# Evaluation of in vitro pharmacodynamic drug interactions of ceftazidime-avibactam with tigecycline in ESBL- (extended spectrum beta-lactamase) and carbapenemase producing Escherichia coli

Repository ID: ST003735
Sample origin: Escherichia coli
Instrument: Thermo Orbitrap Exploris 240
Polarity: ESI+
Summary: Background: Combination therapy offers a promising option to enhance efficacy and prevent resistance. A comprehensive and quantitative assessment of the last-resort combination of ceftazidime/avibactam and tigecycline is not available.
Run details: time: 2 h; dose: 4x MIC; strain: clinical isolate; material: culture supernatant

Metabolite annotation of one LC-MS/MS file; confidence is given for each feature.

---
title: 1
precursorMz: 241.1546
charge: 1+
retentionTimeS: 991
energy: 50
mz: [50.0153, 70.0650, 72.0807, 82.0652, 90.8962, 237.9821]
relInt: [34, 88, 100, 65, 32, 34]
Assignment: Composition C12H21N2O3+; not identified further.
Fragment ions: m/z 50.0153 C4H2+•; m/z 70.0650 C4H8N+ (loss of C8H13NO3); m/z 72.0807 C4H10N+ (loss of C8H11NO3); m/z 82.0652 C5H8N+ (loss of C7H13NO3)

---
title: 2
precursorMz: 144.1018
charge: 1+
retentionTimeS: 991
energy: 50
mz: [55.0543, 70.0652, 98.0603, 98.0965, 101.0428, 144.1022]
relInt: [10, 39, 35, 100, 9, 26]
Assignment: Composition C7H14NO2+; not identified further.
Fragment ions: m/z 55.0543 C4H7+ (loss of C3H7NO2); m/z 70.0652 C4H8N+ (loss of C3H6O2); m/z 98.0603 C5H8NO+ (loss of C2H6O); m/z 98.0965 C6H12N+ (loss of CH2O2); m/z 144.1022 C7H14NO2+ precursor

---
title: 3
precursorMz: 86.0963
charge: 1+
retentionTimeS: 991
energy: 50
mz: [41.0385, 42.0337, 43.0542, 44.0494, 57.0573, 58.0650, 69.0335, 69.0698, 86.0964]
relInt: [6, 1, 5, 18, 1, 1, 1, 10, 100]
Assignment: Composition C5H12N+; not identified further. Possibly formed in the source.
Fragment ions: m/z 41.0385 C3H5+ (loss of C2H7N); m/z 42.0337 C2H4N+ (loss of C3H8); m/z 43.0542 C3H7+ (loss of C2H5N); m/z 44.0494 C2H6N+ (loss of C3H6); m/z 58.0650 C3H8N+ (loss of C2H4); m/z 69.0698 C5H9+ (loss of NH3); m/z 86.0964 C5H12N+ precursor

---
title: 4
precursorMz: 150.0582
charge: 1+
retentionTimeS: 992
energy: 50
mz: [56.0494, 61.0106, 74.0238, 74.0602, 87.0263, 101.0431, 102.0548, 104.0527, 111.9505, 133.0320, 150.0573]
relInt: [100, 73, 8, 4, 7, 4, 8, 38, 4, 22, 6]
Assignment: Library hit: Methionine; C5H11NO2S; [M+H]+; OC(=O)C(N)CCSC. Compound class: Carboxylic acids and derivatives.
Fragment ions: m/z 56.0494 C3H6N+ (loss of C2H6O2S); m/z 61.0106 C2H5S+ (loss of C3H7NO2); m/z 74.0238 C2H4NO2+ (loss of C3H8S); m/z 74.0602 C3H8NO+ (loss of C2H4OS); m/z 87.0263 C4H7S+ (loss of CH5NO2); m/z 102.0548 C4H8NO2+ (loss of CH4S); m/z 104.0527 C4H10NS+ (loss of CH2O2); m/z 133.0320 C5H9O2S+ (loss of NH3); m/z 150.0573 C5H12NO2S+ precursor

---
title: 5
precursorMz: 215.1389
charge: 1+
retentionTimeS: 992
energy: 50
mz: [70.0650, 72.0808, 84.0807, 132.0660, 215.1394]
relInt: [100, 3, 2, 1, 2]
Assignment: Ion C10H19N2O3+, likely [M+H]+ of C10H18N2O3; structure open. Class: Carboxylic acids and derivatives.
Structure candidates for C10H18N2O3 [M+H]+, most likely first: H-Pro-Val-OH, CC(C)C(NC(=O)C1CCCN1)C(=O)O, p=0.41; something else, p=0.59
Fragment ions: m/z 70.0650 C4H8N+ (loss of C6H11NO3); m/z 215.1394 C10H19N2O3+ precursor
